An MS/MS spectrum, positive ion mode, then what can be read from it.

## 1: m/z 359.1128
major (over 20%): 149.0599 [C9H9O2+] 193.0497 [C10H9O4+]
moderate (5 to 20%): 67.0546 [C5H7+] 69.0147 70.0657 79.0548 [C6H7+] 81.0702 [C6H9+] 83.0857 [C6H11+] 93.0697 [C7H9+] 95.0856 [C7H11+] 105.0338 [C7H5O+] 107.0857 [C8H11+] 109.1013 [C8H13+] 115.0866 119.0864 [C9H11+] 121.1015 [C9H13+] 125.0963 [C8H13O+] 131.0853 [C10H11+] 133.1014 [C10H13+] 135.1175 147.1173 [C11H15+] 149.0237 [C8H5O3+] 149.0961 [C10H13O+] 163.1115 [C11H15O+] 175.1133 189.1268 234.1060 341.2497
Interpretation: Likely formula C19H18O7 ([M+H]+, ion C19H19O7+). RT 254 s.

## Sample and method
Organism: Homo sapiens
MS platform: Q Exactive
Treatment: bacteriophage therapy with antibiotics
Method: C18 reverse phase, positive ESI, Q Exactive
Clinical group: Staphylococcus aureus device infection
Material: feces swab
Extract: ethanol-water (9:1)
Time: day 19
Data set: Bacteriophage
Tags: Bacteriophage, Bacteria, Infection, Swabs, Human, metabolomics
